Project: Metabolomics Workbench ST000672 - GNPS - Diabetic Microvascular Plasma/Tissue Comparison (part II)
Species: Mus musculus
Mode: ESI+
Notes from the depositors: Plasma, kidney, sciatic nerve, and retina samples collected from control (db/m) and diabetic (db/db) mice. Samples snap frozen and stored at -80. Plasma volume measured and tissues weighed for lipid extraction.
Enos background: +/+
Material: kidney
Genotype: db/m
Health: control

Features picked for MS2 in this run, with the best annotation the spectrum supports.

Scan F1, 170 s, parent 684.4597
684.455 100 <C37H67NO8P+ precursor>, 184.073 18, 543.406 11, 339.293 2 <C24H37N+•>, 667.500 2, 666.414 1, 566.375 1 <C35H53NO3P+>, 625.346 1, 625.368 1, 666.390 1, 163.111 1 <C11H15O+>, 390.278 1 <C20H41NO4P+>, 429.090 1, 624.372 1, 86.100 1
Which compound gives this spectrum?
Ion formula C37H67NO8P+; adduct and structure open. Likely class: Glycerophospholipids.

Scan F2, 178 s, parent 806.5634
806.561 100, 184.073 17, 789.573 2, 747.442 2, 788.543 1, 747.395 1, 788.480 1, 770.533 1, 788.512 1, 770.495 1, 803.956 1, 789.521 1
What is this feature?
Level 3: PC 38:6 | C46H80NO8P | [M+H]+.

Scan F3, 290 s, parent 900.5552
623.503 100, 883.531 14 <C47H80O13P+ loss of NH3>, 339.289 1
What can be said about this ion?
Likely formula C47H79O13P ([M+NH4]+, ion C47H83NO13P+).

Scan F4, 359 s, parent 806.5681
806.563 100 <C46H81NO8P+ precursor>, 184.073 28, 803.994 5, 125.000 3 <C2H6O4P+>, 184.961 1, 496.338 1 <C24H51NO7P+>, 86.098 1, 184.856 1, 185.167 1, 623.501 1, 550.326 1, 166.063 1, 478.327 1
Identity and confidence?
Level 3: PC 38:6 | C46H80NO8P | [M+H]+.

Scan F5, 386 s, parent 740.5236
599.500 100, 740.518 33 <C41H75NO8P+ precursor>, 313.274 15 <C19H37O3+>, 330.279 2, 203.179 1, 597.591 1, 367.284 1, 269.226 1
Annotation?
Level 3: PE 36:4 | C41H74NO8P | [M+H]+.

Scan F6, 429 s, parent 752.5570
752.555 100 <C43H79NO7P+ precursor>, 361.273 36 <C23H37O3+>, 389.304 24 <C25H41O3+>, 392.292 24, 611.536 20, 364.260 9 <C18H39NO4P+>, 484.280 3 <C25H43NO6P+>, 734.543 3, 294.315 2 <C20H40N+>, 203.178 2 <C15H23+>, 307.300 2 <C21H39O+>, 512.309 2, 269.227 1, 466.329 1, 750.155 1, 266.283 1, 279.267 1, 119.086 1, 133.101 1, 171.116 1, 135.117 1, 312.322 1, 121.101 1, 147.118 1
What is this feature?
[M+H]+ of PE O-38:5, C43H78NO7P.

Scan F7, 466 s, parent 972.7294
972.730 100 <C54H102NO13+ precursor>, 954.720 94 <C54H100NO12+ loss of H2O>, 630.616 78 <C42H80NO2+>, 792.667 36 <C48H90NO7+>, 648.626 14 <C42H82NO3+>, 262.253 13 <C18H32N+>, 810.677 12 <C48H92NO8+>, 612.607 11 <C42H78NO+>, 600.603 3, 614.622 2, 280.261 2, 250.254 1
Best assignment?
Ion formula C54H102NO13+; adduct and structure open. Likely class: Sphingolipids.

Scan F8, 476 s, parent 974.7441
956.736 100 <C54H102NO12+ loss of H2O>, 974.746 92 <C54H104NO13+ precursor>, 632.632 78 <C42H82NO2+>, 794.681 39 <C52H90O5+•>, 264.268 16 <C18H34N+>, 650.644 14 <C42H84NO3+>, 614.622 13 <C42H80NO+>, 812.698 12 <C48H94NO8+>, 282.279 2, 602.622 1, 252.269 1, 916.680 1, 616.643 1
Annotation?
Likely formula C54H103NO13 ([M+H]+, ion C54H104NO13+). Likely class: Sphingolipids.

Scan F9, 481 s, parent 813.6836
813.678 100 <C47H94N2O6P+ precursor>, 184.073 39, 795.670 12 <C47H92N2O5P+ loss of H2O>, 811.085 5, 125.000 4 <C2H6O4P+>, 184.857 2, 184.963 2, 185.168 2, 185.066 2, 86.098 1, 612.605 1, 166.062 1, 736.595 1
Annotation?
Fragments are those of a sphingomyelin. Mass fits SM 42:2;O2, C47H93N2O6P, as [M+H]+.

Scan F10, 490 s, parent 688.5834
653.548 100 <C43H73O4+ loss of H2O + NH3>, 671.555 74, 341.305 45 <C21H41O3+>, 387.289 20 <C25H39O3+>, 599.502 19 <C39H67O4+ loss of C4H11NO>, 313.255 17 <C22H33O+>, 367.322 14 <C23H43O3+>, 618.370 12, 503.306 10, 295.243 8 <C22H31+>, 184.072 7, 686.422 4, 517.430 4, 287.233 3, 185.132 3, 215.181 3, 653.451 3, 133.085 3, 225.166 3, 269.227 3
Which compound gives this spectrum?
diacylglycerol; DG 18:0_22:5; C43H74O5; [M+NH4]+.

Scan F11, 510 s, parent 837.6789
837.678 100 <C47H95N2NaO6P+ precursor>, 778.606 25 <C44H86NNaO6P+ loss of C3H9N>, 654.614 14, 835.006 1
Identity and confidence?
[M+Na]+ of SM 42:1;O2, C47H95N2O6P.

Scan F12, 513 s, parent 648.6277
630.616 100 <C42H80NO2+ loss of H2O>, 262.253 57 <C18H32N+>, 612.606 48 <C42H78NO+ loss of 2 H2O>, 280.264 25 <C18H34NO+>, 648.626 24 <C42H82NO3+ precursor>, 250.254 17 <C17H32N+>, 600.607 15 <C41H78NO+ loss of CH4O2>, 368.389 9 <C24H50NO+>, 632.265 4, 628.609 4, 632.642 2, 631.670 2, 632.066 2, 264.269 2, 631.898 1
Best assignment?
Ion formula C42H82NO3+; adduct and structure open. Likely class: Sphingolipids.

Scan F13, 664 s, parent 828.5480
828.548 100 <C46H80NNaO8P+ precursor>, 769.476 14 <C43H71NaO8P+ loss of C3H9N>, 645.482 13, 623.510 1, 825.905 1, 184.074 1, 754.714 1
Best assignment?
Likely formula C46H80NO8P ([M+Na]+, ion C46H80NNaO8P+).

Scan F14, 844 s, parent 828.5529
828.549 100 <C46H80NNaO8P+ precursor>, 769.477 15 <C43H71NaO8P+ loss of C3H9N>, 645.482 13, 623.504 1, 741.512 1, 600.497 1, 768.494 1, 513.235 1
Best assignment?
Likely formula C46H80NO8P ([M+Na]+, ion C46H80NNaO8P+). Likely class: Glycerophospholipids.

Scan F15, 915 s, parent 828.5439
828.547 100 <C46H80NNaO8P+ precursor>, 769.475 15 <C43H71NaO8P+ loss of C3H9N>, 645.484 13, 623.501 1
Annotation?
Likely formula C46H80NO8P ([M+Na]+, ion C46H80NNaO8P+). Likely class: Glycerophospholipids.
